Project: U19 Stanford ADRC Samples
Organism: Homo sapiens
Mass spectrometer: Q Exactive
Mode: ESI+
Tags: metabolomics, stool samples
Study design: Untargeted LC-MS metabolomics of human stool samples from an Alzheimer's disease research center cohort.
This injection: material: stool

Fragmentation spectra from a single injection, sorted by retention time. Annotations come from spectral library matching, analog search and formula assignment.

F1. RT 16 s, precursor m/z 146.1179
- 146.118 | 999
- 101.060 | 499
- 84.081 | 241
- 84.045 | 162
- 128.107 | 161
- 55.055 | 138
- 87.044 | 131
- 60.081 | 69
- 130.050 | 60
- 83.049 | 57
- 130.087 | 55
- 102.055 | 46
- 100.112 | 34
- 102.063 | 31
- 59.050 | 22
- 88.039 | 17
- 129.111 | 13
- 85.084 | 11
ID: Ion formula C7H16NO2+; adduct and structure open.
Assigned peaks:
m/z 146.118 C7H16NO2+ precursor
m/z 130.087 C6H12NO2+ (CH4 lost)
m/z 128.107 C7H14NO+ (H2O lost)
m/z 102.055 C4H8NO2+ (C3H8 lost)
m/z 101.060 C5H9O2+ (C2H7N lost)
m/z 100.112 C6H14N+ (CH2O2 lost)
m/z 87.044 C4H7O2+ (C3H9N lost)
m/z 84.081 C5H10N+ (C2H6O2 lost)
m/z 84.045 C4H6NO+ (C3H10O lost)
m/z 83.049 C5H7O+ (C2H9NO lost)
m/z 60.081 C3H10N+ (C4H6O2 lost)
m/z 59.050 C3H7O+ (C4H9NO lost)
m/z 55.055 C4H7+ (C3H9NO2 lost)

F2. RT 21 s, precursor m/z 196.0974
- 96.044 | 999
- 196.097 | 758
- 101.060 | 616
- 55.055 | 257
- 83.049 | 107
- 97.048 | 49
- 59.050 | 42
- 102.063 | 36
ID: Ion formula C10H14NO3+; adduct and structure open.
Assigned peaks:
m/z 196.097 C10H14NO3+ precursor
m/z 101.060 C5H9O2+ (C5H5NO lost)
m/z 96.044 C5H6NO+ (C5H8O2 lost)
m/z 83.049 C5H7O+ (C5H7NO2 lost)
m/z 59.050 C3H7O+ (C7H7NO2 lost)
m/z 55.055 C4H7+ (C6H7NO3 lost)
Structure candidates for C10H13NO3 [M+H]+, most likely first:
5-(4-oxo-1-pyridinyl)pentanoic acid, O=C(O)CCCCn1ccc(=O)cc1: 14%
O=C([O-])CCCC[n+]1cccc(O)c1 (in silico): 3%
none of these: 83%

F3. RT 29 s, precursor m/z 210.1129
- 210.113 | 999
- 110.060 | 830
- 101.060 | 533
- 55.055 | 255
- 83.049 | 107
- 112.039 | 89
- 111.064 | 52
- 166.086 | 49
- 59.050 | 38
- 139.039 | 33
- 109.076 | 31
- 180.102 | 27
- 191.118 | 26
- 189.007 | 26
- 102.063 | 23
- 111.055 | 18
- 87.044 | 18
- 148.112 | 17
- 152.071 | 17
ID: Ion formula C11H16NO3+; adduct and structure open.
Assigned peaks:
m/z 210.113 C11H16NO3+ precursor
m/z 166.086 C9H12NO2+ (C2H4O lost)
m/z 112.039 C5H6NO2+ (C6H10O lost)
m/z 110.060 C6H8NO+ (C5H8O2 lost)
m/z 101.060 C5H9O2+ (C6H7NO lost)
m/z 83.049 C5H7O+ (C6H9NO2 lost)
m/z 59.050 C3H7O+ (C8H9NO2 lost)
m/z 55.055 C4H7+ (C7H9NO3 lost)
Structure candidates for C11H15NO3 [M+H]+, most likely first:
5-(4-methyl-2-oxo-1-pyridinyl)pentanoic acid, Cc1ccn(CCCCC(=O)O)c(=O)c1: 6%
5-(3-methyl-2-oxo-1-pyridinyl)pentanoic acid, Cc1cccn(CCCCC(=O)O)c1=O: 4%
none of these: 90%

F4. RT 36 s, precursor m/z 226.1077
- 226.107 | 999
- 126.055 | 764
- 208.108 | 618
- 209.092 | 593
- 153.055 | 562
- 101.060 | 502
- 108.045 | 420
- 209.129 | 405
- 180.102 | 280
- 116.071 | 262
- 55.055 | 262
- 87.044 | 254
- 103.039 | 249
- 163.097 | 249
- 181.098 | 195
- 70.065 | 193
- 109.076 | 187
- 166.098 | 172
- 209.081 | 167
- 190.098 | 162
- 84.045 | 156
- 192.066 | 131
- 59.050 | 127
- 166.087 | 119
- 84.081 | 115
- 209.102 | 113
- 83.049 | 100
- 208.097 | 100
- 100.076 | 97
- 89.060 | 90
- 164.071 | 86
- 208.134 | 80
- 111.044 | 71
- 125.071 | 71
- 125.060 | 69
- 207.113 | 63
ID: Ion formula C11H16NO4+; adduct and structure open.
Assigned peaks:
m/z 226.107 C11H16NO4+ precursor
m/z 209.081 C11H13O4+ (NH3 lost)
m/z 208.097 C11H14NO3+ (H2O lost)
m/z 192.066 C10H10NO3+ (CH6O lost)
m/z 180.102 C10H14NO2+ (CH2O2 lost)
m/z 166.087 C9H12NO2+ (C2H4O2 lost)
m/z 164.071 C9H10NO2+ (C2H6O2 lost)
m/z 153.055 C8H9O3+ (C3H7NO lost)
m/z 126.055 C6H8NO2+ (C5H8O2 lost)
m/z 125.060 C7H9O2+ (C4H7NO2 lost)
m/z 116.071 C5H10NO2+ (C6H6O2 lost)
m/z 111.044 C6H7O2+ (C5H9NO2 lost)
m/z 108.045 C6H6NO+ (C5H10O3 lost)
m/z 103.039 C4H7O3+ (C7H9NO lost)
m/z 101.060 C5H9O2+ (C6H7NO2 lost)
m/z 100.076 C5H10NO+ (C6H6O3 lost)
m/z 89.060 C4H9O2+ (C7H7NO2 lost)
m/z 87.044 C4H7O2+ (C7H9NO2 lost)
m/z 84.081 C5H10N+ (C6H6O4 lost)
m/z 84.045 C4H6NO+ (C7H10O3 lost)
m/z 83.049 C5H7O+ (C6H9NO3 lost)
m/z 70.065 C4H8N+ (C7H8O4 lost)
m/z 59.050 C3H7O+ (C8H9NO3 lost)
m/z 55.055 C4H7+ (C7H9NO4 lost)

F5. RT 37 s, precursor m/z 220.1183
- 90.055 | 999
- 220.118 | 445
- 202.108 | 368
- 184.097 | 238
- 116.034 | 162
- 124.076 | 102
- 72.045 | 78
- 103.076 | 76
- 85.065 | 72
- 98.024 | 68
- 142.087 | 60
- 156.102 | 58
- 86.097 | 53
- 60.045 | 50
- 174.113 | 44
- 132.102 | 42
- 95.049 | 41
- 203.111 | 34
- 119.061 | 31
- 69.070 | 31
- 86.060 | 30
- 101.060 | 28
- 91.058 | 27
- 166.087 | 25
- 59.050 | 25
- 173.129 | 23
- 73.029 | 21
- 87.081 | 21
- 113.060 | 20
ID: C9H17NO5, seen as [M+H]+. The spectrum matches pantothenic acid, CC(C)(CO)C(O)C(=O)NCCC(=O)O (MSI level 2).
Assigned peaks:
m/z 220.118 C9H18NO5+ precursor
m/z 202.108 C9H16NO4+ (H2O lost)
m/z 184.097 C9H14NO3+ (2 H2O lost)
m/z 174.113 C8H16NO3+ (CH2O2 lost)
m/z 166.087 C9H12NO2+ (3 H2O lost)
m/z 156.102 C8H14NO2+ (CH2O2 + H2O lost)
m/z 142.087 C7H12NO2+ (C2H6O3 lost)
m/z 124.076 C7H10NO+ (C2H8O4 lost)
m/z 116.034 C4H6NO3+ (C5H12O2 lost)
m/z 113.060 C6H9O2+ (C3H9NO3 lost)
m/z 103.076 C5H11O2+ (C4H7NO3 lost)
m/z 98.024 C4H4NO2+ (C5H14O3 lost)
m/z 95.049 C6H7O+ (C3H11NO4 lost)
m/z 90.055 C3H8NO2+ (C6H10O3 lost)
m/z 87.081 C5H11O+ (C4H7NO4 lost)
m/z 86.097 C5H12N+ (C4H6O5 lost)
m/z 85.065 C5H9O+ (C4H9NO4 lost)
m/z 73.029 C3H5O2+ (C6H13NO3 lost)
m/z 72.045 C3H6NO+ (C6H12O4 lost)
m/z 69.070 C5H9+ (C4H9NO5 lost)
m/z 59.050 C3H7O+ (C6H11NO4 lost)

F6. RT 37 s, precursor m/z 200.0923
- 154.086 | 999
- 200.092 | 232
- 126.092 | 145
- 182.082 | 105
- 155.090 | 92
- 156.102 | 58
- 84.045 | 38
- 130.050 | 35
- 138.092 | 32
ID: Ion formula C9H14NO4+; adduct and structure open. Class: Carboxylic acids and derivatives.
Assigned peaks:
m/z 200.092 C9H14NO4+ precursor
m/z 182.082 C9H12NO3+ (H2O lost)
m/z 156.102 C8H14NO2+ (CO2 lost)
m/z 154.086 C8H12NO2+ (CH2O2 lost)
m/z 126.092 C7H12NO+ (C2H2O3 lost)

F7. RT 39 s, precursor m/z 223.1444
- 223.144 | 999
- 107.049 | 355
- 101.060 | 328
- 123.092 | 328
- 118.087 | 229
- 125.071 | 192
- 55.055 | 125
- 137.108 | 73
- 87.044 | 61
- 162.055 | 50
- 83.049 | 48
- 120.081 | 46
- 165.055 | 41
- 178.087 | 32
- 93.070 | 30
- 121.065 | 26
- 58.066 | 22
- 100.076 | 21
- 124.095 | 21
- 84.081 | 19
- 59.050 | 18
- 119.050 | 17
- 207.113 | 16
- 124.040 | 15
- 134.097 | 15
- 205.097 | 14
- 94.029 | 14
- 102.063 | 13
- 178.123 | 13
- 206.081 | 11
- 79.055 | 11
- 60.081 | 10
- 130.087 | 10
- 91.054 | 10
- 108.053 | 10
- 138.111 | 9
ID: Ion formula probably C12H19N2O2+.
Assigned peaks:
m/z 223.144 C12H19N2O2+ precursor
m/z 207.113 C11H15N2O2+ (CH4 lost)
m/z 178.087 C10H12NO2+ (C2H7N lost)
m/z 137.108 C8H13N2+ (C4H6O2 lost)
m/z 134.097 C9H12N+ (C3H7NO2 lost)
m/z 125.071 C6H9N2O+ (C6H10O lost)
m/z 124.040 C6H6NO2+ (C6H13N lost)
m/z 123.092 C7H11N2+ (C5H8O2 lost)
m/z 121.065 C8H9O+ (C4H10N2O lost)
m/z 120.081 C8H10N+ (C4H9NO2 lost)
m/z 119.050 C8H7O+ (C4H12N2O lost)
m/z 118.087 C5H12NO2+ (C7H7N lost)
m/z 107.049 C7H7O+ (C5H12N2O lost)
m/z 101.060 C5H9O2+ (C7H10N2 lost)
m/z 100.076 C5H10NO+ (C7H9NO lost)
m/z 93.070 C7H9+ (C5H10N2O2 lost)
m/z 87.044 C4H7O2+ (C8H12N2 lost)
m/z 84.081 C5H10N+ (C7H9NO2 lost)
m/z 83.049 C5H7O+ (C7H12N2O lost)
m/z 59.050 C3H7O+ (C9H12N2O lost)
m/z 58.066 C3H8N+ (C9H11NO2 lost)
m/z 55.055 C4H7+ (C8H12N2O2 lost)

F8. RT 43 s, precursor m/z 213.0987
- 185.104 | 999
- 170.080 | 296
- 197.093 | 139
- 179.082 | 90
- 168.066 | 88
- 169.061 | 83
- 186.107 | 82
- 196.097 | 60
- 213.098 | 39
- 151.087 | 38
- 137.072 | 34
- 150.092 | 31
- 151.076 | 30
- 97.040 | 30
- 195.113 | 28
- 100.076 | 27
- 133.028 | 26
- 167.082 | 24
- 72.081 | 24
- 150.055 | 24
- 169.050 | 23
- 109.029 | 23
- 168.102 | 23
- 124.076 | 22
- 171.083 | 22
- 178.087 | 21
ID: Likely formula C8H12N4O3 ([M+H]+, ion C8H13N4O3+).
Assigned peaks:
m/z 213.098 C8H13N4O3+ precursor
m/z 185.104 C7H13N4O2+ (CO lost)
m/z 170.080 C6H10N4O2+•
m/z 169.061 C7H9N2O3+ (CH4N2 lost)
Structure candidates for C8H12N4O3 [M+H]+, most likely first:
CN(C=O)c1c(N)n(C)c(=O)n(C)c1=O: 48%
none of these: 52%

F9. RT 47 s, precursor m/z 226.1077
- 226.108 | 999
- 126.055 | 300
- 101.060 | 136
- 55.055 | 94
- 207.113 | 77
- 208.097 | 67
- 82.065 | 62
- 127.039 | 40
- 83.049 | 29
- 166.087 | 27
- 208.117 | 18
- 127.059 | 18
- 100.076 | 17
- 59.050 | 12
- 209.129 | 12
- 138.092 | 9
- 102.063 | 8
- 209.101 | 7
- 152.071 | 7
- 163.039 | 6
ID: Ion formula C11H16NO4+; adduct and structure open.
Assigned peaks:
m/z 226.108 C11H16NO4+ precursor
m/z 208.097 C11H14NO3+ (H2O lost)
m/z 166.087 C9H12NO2+ (C2H4O2 lost)
m/z 127.039 C6H7O3+ (C5H9NO lost)
m/z 126.055 C6H8NO2+ (C5H8O2 lost)
m/z 101.060 C5H9O2+ (C6H7NO2 lost)
m/z 100.076 C5H10NO+ (C6H6O3 lost)
m/z 83.049 C5H7O+ (C6H9NO3 lost)
m/z 82.065 C5H8N+ (C6H8O4 lost)
m/z 59.050 C3H7O+ (C8H9NO3 lost)
m/z 55.055 C4H7+ (C7H9NO4 lost)

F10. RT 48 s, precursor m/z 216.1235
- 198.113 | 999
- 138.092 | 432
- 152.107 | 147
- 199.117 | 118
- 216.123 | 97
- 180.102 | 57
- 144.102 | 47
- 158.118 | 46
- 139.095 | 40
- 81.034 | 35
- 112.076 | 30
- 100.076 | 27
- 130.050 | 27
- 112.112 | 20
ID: Likely formula C10H17NO4 ([M+H]+, ion C10H18NO4+).
Assigned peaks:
m/z 216.123 C10H18NO4+ precursor
m/z 198.113 C10H16NO3+ (H2O lost)
m/z 180.102 C10H14NO2+ (2 H2O lost)
m/z 158.118 C8H16NO2+ (C2H2O2 lost)
m/z 152.107 C9H14NO+ (CH2O2 + H2O lost)
m/z 144.102 C7H14NO2+ (C3H4O2 lost)
m/z 138.092 C8H12NO+ (C2H6O3 lost)
Structure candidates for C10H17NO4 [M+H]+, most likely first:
2-(cyclopentylamino)pentanedioic acid, O=C(O)CCC(NC1CCCC1)C(=O)O: 20%
none of these: 80%

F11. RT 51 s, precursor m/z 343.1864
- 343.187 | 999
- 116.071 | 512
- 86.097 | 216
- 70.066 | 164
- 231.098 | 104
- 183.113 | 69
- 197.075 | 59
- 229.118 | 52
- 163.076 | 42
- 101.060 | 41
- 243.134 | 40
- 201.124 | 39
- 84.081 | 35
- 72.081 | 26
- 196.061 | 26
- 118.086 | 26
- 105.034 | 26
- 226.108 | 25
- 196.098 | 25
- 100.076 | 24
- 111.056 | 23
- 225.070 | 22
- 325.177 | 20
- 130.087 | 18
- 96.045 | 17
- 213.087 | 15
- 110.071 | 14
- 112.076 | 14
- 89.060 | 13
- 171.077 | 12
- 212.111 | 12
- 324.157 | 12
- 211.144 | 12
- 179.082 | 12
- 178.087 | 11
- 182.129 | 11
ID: C16H27N2O6+ fits the precursor and fragments; [M+H]+ of C16H26N2O6. Structure not assigned.
Assigned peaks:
m/z 343.187 C16H27N2O6+ precursor
m/z 243.134 C11H19N2O4+ (C5H8O2 lost)
m/z 231.098 C9H15N2O5+ (C7H12O lost)
m/z 229.118 C10H17N2O4+ (C6H10O2 lost)
m/z 226.108 C11H16NO4+ (C5H11NO2 lost)
m/z 201.124 C9H17N2O3+ (C7H10O3 lost)
m/z 196.098 C10H14NO3+ (C6H13NO3 lost)
m/z 196.061 C9H10NO4+ (C7H17NO2 lost)
m/z 183.113 C9H15N2O2+ (C7H12O4 lost)
m/z 163.076 C10H11O2+ (C6H16N2O4 lost)
m/z 118.086 C5H12NO2+
m/z 116.071 C5H10NO2+
m/z 111.056 C5H7N2O+
m/z 105.034 C7H5O+
m/z 101.060 C5H9O2+
m/z 100.076 C5H10NO+
m/z 86.097 C5H12N+
m/z 84.081 C5H10N+
m/z 72.081 C4H10N+
m/z 70.066 C4H8N+

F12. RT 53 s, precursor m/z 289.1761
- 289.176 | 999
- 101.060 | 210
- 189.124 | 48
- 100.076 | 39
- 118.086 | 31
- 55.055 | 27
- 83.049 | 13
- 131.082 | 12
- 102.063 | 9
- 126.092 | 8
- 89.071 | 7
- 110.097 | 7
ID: Ion formula C13H25N2O5+; adduct and structure open.
Assigned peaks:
m/z 289.176 C13H25N2O5+ precursor
m/z 189.124 C8H17N2O3+ (C5H8O2 lost)
m/z 131.082 C5H11N2O2+ (C8H14O3 lost)
m/z 118.086 C5H12NO2+ (C8H13NO3 lost)
m/z 101.060 C5H9O2+ (C8H16N2O3 lost)
m/z 100.076 C5H10NO+ (C8H15NO4 lost)
m/z 83.049 C5H7O+
m/z 55.055 C4H7+

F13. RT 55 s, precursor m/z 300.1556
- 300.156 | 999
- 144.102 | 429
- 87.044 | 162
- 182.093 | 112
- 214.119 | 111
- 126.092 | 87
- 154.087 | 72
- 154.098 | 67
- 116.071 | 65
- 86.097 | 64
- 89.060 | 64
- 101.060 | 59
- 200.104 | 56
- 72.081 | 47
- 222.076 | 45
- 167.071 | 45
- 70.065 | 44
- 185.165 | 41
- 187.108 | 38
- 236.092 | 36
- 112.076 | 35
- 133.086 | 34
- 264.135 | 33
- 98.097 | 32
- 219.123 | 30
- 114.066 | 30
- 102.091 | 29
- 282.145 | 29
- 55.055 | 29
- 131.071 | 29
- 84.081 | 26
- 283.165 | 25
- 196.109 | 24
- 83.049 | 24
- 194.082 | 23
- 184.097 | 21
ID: Ion formula probably C13H22N3O5+.
Assigned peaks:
m/z 300.156 C13H22N3O5+ precursor
m/z 282.145 C13H20N3O4+ (H2O lost)
m/z 264.135 C13H18N3O3+ (2 H2O lost)
m/z 236.092 C12H14NO4+ (CH8N2O lost)
m/z 222.076 C11H12NO4+ (C2H10N2O lost)
m/z 219.123 C10H19O5+ (C3H3N3 lost)
m/z 214.119 C9H16N3O3+ (C4H6O2 lost)
m/z 200.104 C8H14N3O3+ (C5H8O2 lost)
m/z 196.109 C9H14N3O2+ (C4H8O3 lost)
m/z 194.082 C10H12NO3+ (C3H10N2O2 lost)
m/z 187.108 C8H15N2O3+ (C5H7NO2 lost)
m/z 185.165 C10H21N2O+ (C3HNO4 lost)
m/z 182.093 C8H12N3O2+ (C5H10O3 lost)
m/z 167.071 C9H11O3+ (C4H11N3O2 lost)
m/z 154.098 C7H12N3O+ (C6H10O4 lost)
m/z 154.087 C8H12NO2+ (C5H10N2O3 lost)
m/z 144.102 C7H14NO2+ (C6H8N2O3 lost)
m/z 133.086 C6H13O3+ (C7H9N3O2 lost)
m/z 131.071 C6H11O3+ (C7H11N3O2 lost)
m/z 126.092 C7H12NO+ (C6H10N2O4 lost)
m/z 116.071 C5H10NO2+ (C8H12N2O3 lost)
m/z 114.066 C4H8N3O+ (C9H14O4 lost)
m/z 112.076 C6H10NO+ (C7H12N2O4 lost)
m/z 102.091 C5H12NO+ (C8H10N2O4 lost)
m/z 101.060 C5H9O2+ (C8H13N3O3 lost)
m/z 98.097 C6H12N+
m/z 89.060 C4H9O2+
m/z 87.044 C4H7O2+
m/z 86.097 C5H12N+
m/z 84.081 C5H10N+
m/z 83.049 C5H7O+
m/z 72.081 C4H10N+
m/z 70.065 C4H8N+
m/z 55.055 C4H7+

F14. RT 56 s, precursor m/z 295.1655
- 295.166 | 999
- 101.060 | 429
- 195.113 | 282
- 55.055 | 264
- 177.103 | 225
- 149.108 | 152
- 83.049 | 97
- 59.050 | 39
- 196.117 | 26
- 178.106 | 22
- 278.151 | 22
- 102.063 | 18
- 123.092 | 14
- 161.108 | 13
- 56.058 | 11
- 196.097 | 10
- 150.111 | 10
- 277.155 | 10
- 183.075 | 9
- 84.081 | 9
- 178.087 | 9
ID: Ion formula C15H23N2O4+; adduct and structure open.
Assigned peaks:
m/z 295.166 C15H23N2O4+ precursor
m/z 195.113 C10H15N2O2+ (C5H8O2 lost)
m/z 177.103 C10H13N2O+ (C5H10O3 lost)
m/z 149.108 C9H13N2+ (C6H10O4 lost)
m/z 101.060 C5H9O2+ (C10H14N2O2 lost)
m/z 83.049 C5H7O+
m/z 59.050 C3H7O+
m/z 55.055 C4H7+

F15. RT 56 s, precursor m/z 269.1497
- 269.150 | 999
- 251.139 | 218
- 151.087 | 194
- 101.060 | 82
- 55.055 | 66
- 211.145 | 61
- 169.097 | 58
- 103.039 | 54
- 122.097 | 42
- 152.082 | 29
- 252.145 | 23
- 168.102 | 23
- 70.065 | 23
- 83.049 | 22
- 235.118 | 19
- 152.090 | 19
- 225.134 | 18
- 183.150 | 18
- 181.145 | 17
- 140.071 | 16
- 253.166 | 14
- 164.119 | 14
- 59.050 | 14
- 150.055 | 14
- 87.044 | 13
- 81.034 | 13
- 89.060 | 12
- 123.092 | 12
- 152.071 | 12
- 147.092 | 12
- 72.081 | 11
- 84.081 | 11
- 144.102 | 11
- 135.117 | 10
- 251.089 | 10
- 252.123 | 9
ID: Ion formula C13H21N2O4+; adduct and structure open. Another ion of the same compound would help confirm this.
Assigned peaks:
m/z 269.150 C13H21N2O4+ precursor
m/z 252.123 C13H18NO4+ (NH3 lost)
m/z 251.139 C13H19N2O3+ (H2O lost)
m/z 211.145 C11H19N2O2+ (C2H2O2 lost)
m/z 183.150 C10H19N2O+ (C3H2O3 lost)
m/z 169.097 C8H13N2O2+ (C5H8O2 lost)
m/z 168.102 C9H14NO2+ (C4H7NO2 lost)
m/z 152.082 C9H12O2+•
m/z 152.071 C8H10NO2+ (C5H11NO2 lost)
m/z 151.087 C8H11N2O+ (C5H10O3 lost)
m/z 150.055 C8H8NO2+ (C5H13NO2 lost)
m/z 147.092 C9H11N2+ (C4H10O4 lost)
m/z 144.102 C7H14NO2+ (C6H7NO2 lost)
m/z 140.071 C7H10NO2+ (C6H11NO2 lost)
m/z 135.117 C10H15+ (C3H6N2O4 lost)
m/z 123.092 C7H11N2+ (C6H10O4 lost)
m/z 122.097 C8H12N+ (C5H9NO4 lost)
m/z 103.039 C4H7O3+ (C9H14N2O lost)
m/z 101.060 C5H9O2+ (C8H12N2O2 lost)
m/z 89.060 C4H9O2+ (C9H12N2O2 lost)
m/z 87.044 C4H7O2+ (C9H14N2O2 lost)
m/z 84.081 C5H10N+ (C8H11NO4 lost)
m/z 83.049 C5H7O+ (C8H14N2O3 lost)
m/z 81.034 C5H5O+ (C8H16N2O3 lost)
m/z 72.081 C4H10N+ (C9H11NO4 lost)
m/z 70.065 C4H8N+ (C9H13NO4 lost)
m/z 59.050 C3H7O+
m/z 55.055 C4H7+

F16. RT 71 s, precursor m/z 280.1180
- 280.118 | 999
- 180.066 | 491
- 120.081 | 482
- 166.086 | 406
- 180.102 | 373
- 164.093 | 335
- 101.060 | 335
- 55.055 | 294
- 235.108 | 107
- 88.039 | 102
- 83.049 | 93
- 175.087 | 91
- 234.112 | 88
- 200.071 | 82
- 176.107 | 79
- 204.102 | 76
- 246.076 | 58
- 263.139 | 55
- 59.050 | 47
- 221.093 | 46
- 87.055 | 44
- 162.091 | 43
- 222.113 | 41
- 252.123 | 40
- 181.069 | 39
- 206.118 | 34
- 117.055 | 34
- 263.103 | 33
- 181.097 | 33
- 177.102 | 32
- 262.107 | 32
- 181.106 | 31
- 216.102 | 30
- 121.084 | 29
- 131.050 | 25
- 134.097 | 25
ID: Likely formula C14H17NO5 ([M+H]+, ion C14H18NO5+).
Assigned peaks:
m/z 280.118 C14H18NO5+ precursor
m/z 262.107 C14H16NO4+ (H2O lost)
m/z 252.123 C13H18NO4+ (CO lost)
m/z 246.076 C13H12NO4+ (CH6O lost)
m/z 234.112 C13H16NO3+ (CH2O2 lost)
m/z 222.113 C12H16NO3+ (C2H2O2 lost)
m/z 216.102 C13H14NO2+ (CH2O2 + H2O lost)
m/z 206.118 C12H16NO2+ (C2H2O3 lost)
m/z 204.102 C12H14NO2+ (C2H4O3 lost)
m/z 200.071 C12H10NO2+ (C2H8O3 lost)
m/z 180.102 C10H14NO2+ (C4H4O3 lost)
m/z 180.066 C9H10NO3+ (C5H8O2 lost)
m/z 176.107 C11H14NO+ (C3H4O4 lost)
m/z 166.086 C9H12NO2+ (C5H6O3 lost)
m/z 162.091 C10H12NO+ (C4H6O4 lost)
m/z 134.097 C9H12N+ (C5H6O5 lost)
m/z 131.050 C9H7O+ (C5H11NO4 lost)
m/z 120.081 C8H10N+ (C6H8O5 lost)
m/z 117.055 C5H9O3+ (C9H9NO2 lost)
m/z 101.060 C5H9O2+ (C9H9NO3 lost)
m/z 88.039 C3H6NO2+ (C11H12O3 lost)
m/z 83.049 C5H7O+ (C9H11NO4 lost)
m/z 59.050 C3H7O+
m/z 55.055 C4H7+

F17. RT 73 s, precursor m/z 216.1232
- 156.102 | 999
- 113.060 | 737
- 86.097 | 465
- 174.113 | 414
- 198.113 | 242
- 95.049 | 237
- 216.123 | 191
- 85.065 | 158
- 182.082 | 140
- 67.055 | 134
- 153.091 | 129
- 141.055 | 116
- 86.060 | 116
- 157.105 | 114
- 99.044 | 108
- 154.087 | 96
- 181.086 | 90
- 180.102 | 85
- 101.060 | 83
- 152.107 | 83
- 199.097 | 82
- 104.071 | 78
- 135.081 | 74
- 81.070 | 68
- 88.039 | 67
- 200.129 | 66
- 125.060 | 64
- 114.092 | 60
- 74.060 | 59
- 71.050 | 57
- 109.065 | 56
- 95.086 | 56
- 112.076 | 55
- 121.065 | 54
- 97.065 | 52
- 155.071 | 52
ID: Ion formula C10H18NO4+; adduct and structure open.
Assigned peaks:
m/z 216.123 C10H18NO4+ precursor
m/z 199.097 C10H15O4+ (NH3 lost)
m/z 198.113 C10H16NO3+ (H2O lost)
m/z 182.082 C9H12NO3+ (CH6O lost)
m/z 181.086 C10H13O3+ (H2O + NH3 lost)
m/z 180.102 C10H14NO2+ (2 H2O lost)
m/z 174.113 C8H16NO3+ (C2H2O lost)
m/z 156.102 C8H14NO2+ (C2H4O2 lost)
m/z 155.071 C8H11O3+ (C2H7NO lost)
m/z 154.087 C8H12NO2+ (C2H6O2 lost)
m/z 153.091 C9H13O2+ (CH5NO2 lost)
m/z 152.107 C9H14NO+ (CH2O2 + H2O lost)
m/z 141.055 C7H9O3+ (C3H9NO lost)
m/z 135.081 C9H11O+ (CH7NO3 lost)
m/z 125.060 C7H9O2+ (C3H9NO2 lost)
m/z 121.065 C8H9O+ (C2H9NO3 lost)
m/z 114.092 C6H12NO+ (C4H6O3 lost)
m/z 113.060 C6H9O2+ (C4H9NO2 lost)
m/z 112.076 C6H10NO+ (C4H8O3 lost)
m/z 109.065 C7H9O+ (C3H9NO3 lost)
m/z 104.071 C4H10NO2+ (C6H8O2 lost)
m/z 101.060 C5H9O2+ (C5H9NO2 lost)
m/z 99.044 C5H7O2+ (C5H11NO2 lost)
m/z 97.065 C6H9O+ (C4H9NO3 lost)
m/z 95.086 C7H11+ (C3H7NO4 lost)
m/z 95.049 C6H7O+ (C4H11NO3 lost)
m/z 88.039 C3H6NO2+ (C7H12O2 lost)
m/z 86.097 C5H12N+ (C5H6O4 lost)
m/z 86.060 C4H8NO+ (C6H10O3 lost)
m/z 85.065 C5H9O+ (C5H9NO3 lost)
m/z 81.070 C6H9+ (C4H9NO4 lost)
m/z 74.060 C3H8NO+ (C7H10O3 lost)
m/z 71.050 C4H7O+ (C6H11NO3 lost)
m/z 67.055 C5H7+ (C5H11NO4 lost)

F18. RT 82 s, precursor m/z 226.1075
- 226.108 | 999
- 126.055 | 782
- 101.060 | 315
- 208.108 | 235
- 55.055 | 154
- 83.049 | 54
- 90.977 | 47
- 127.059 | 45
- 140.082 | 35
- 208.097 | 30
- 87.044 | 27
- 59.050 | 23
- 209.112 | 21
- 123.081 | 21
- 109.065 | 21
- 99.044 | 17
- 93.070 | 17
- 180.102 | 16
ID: Likely formula C11H15NO4 ([M+H]+, ion C11H16NO4+).
Assigned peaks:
m/z 226.108 C11H16NO4+ precursor
m/z 126.055 C6H8NO2+ (C5H8O2 lost)
m/z 101.060 C5H9O2+ (C6H7NO2 lost)
m/z 83.049 C5H7O+ (C6H9NO3 lost)
m/z 55.055 C4H7+ (C7H9NO4 lost)
Structure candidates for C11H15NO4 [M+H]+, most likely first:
5-(3-hydroxy-2-methyl-4-oxo-1-pyridinyl)pentanoic acid, Cc1c(O)c(=O)ccn1CCCCC(=O)O: 18%
none of these: 82%
